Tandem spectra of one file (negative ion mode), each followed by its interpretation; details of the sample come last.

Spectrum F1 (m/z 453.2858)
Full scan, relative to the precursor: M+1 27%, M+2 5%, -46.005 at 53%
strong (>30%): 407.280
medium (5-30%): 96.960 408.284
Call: The ion is C25H41O7-. Class: Steroids and steroid derivatives. Estimated probability 0.99. RT = 12.5 min Collision energy 30.
Peaks: 407.280 = C24H39O5- loss of CH2O2

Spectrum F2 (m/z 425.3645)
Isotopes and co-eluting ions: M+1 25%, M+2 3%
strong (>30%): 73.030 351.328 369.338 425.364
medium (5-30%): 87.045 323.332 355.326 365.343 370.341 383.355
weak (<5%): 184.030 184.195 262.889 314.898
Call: The ion is C26H49O4-. Estimated probability 1.00. RT = 16.2 min Collision energy 30.
Peaks: 73.030 = C3H5O2-; 87.045 = C4H7O2-; 323.332 = C22H43O-; 351.328 = C23H43O2- loss of C3H6O2; 365.343 = C24H45O2- loss of C2H4O2; 369.338 = C23H45O3- loss of C3H4O; 383.355 = C24H47O3- loss of C2H2O; 425.364 = C26H49O4- (precursor)

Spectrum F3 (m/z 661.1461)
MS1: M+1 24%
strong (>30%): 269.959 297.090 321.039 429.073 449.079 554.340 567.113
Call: No annotation. RT = 13.6 min Collision energy 30.

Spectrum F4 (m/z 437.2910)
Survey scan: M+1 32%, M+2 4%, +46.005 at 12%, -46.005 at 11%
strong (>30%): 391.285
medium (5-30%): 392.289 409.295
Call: The ion is C25H41O6-. Class: Steroids and steroid derivatives. Estimated probability 1.00. RT = 12.4 min Collision energy 30.
Peaks: 391.285 = C24H39O4- loss of CH2O2; 409.295 = C24H41O5- loss of CO

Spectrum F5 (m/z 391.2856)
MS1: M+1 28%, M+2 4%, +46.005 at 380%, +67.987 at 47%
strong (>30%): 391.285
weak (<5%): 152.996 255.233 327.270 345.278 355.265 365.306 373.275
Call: The ion is C24H39O4-. Class: Steroids and steroid derivatives. Estimated probability 1.00. RT = 13.2 min Collision energy 30.
Peaks: 255.233 = C16H31O2-; 327.270 = C23H35O- loss of CH2O2 + H2O; 345.278 = C23H37O2- loss of CH2O2; 355.265 = C24H35O2- loss of 2 H2O; 373.275 = C24H37O3- loss of H2O; 391.285 = C24H39O4- (precursor)

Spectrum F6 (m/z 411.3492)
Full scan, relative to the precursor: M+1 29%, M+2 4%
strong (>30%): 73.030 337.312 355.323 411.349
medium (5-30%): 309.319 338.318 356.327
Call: The ion is C25H47O4-. Class: Fatty Acyls. Estimated probability 1.00. RT = 14.9 min Collision energy 30.
Peaks: 73.030 = C3H5O2-; 337.312 = C22H41O2- loss of C3H6O2; 355.323 = C22H43O3- loss of C3H4O; 411.349 = C25H47O4- (precursor)

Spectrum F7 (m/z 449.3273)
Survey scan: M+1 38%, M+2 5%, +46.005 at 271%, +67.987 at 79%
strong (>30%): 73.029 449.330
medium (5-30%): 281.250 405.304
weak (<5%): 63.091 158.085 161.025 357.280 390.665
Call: The ion is C27H45O5-. Class: Steroids and steroid derivatives. Estimated probability 1.00. RT = 12.5 min Collision energy 30.
Peaks: 73.029 = C3H5O2-; 161.025 = C9H5O3-; 281.250 = C18H33O2-; 357.280 = C24H37O2- loss of C3H8O3; 449.330 = C27H45O5- (precursor)

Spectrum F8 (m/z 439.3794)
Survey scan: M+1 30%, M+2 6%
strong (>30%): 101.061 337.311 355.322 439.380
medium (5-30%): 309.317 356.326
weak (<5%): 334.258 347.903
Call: The ion is C27H51O4-. Class: Fatty Acyls. Estimated probability 1.00. RT = 16.9 min Collision energy 30.
Peaks: 101.061 = C5H9O2-; 309.317 = C21H41O-; 337.311 = C22H41O2-; 355.322 = C22H43O3- loss of C5H8O; 439.380 = C27H51O4- (precursor)

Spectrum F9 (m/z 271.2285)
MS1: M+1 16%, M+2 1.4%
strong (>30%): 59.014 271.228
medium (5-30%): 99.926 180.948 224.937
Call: The ion is C16H31O3-. Class: Fatty Acyls. Estimated probability 0.99. RT = 14.1 min Collision energy 30.
Peaks: 59.014 = C2H3O2-; 271.228 = C16H31O3- (precursor)

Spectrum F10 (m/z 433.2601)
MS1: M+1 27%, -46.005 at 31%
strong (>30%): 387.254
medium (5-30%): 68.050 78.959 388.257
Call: The ion is C25H37O6-. Estimated probability 0.98. RT = 12.8 min Collision energy 30.
Peaks: 387.254 = C24H35O4- loss of CH2O2

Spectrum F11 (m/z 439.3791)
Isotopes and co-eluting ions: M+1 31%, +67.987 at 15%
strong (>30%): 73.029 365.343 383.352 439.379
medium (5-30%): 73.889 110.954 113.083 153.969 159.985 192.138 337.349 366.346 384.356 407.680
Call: [M-H]- of C27H52O4; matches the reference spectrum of CCCCCCCCCCCCCCCCCCCCCCC(OC(=O)CC)C(=O)O. Alternative with the same formula: FAHFA with 2 chains, 27:0 in total. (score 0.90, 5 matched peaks). RT = 17.4 min Collision energy 30.
Peaks: 73.029 = C3H5O2-; 337.349 = C23H45O-; 365.343 = C24H45O2- loss of C3H6O2; 383.352 = C24H47O3- loss of C3H4O; 439.379 = C27H51O4- (precursor)

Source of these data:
Instrument: Thermo Scientific Q Exactive Plus
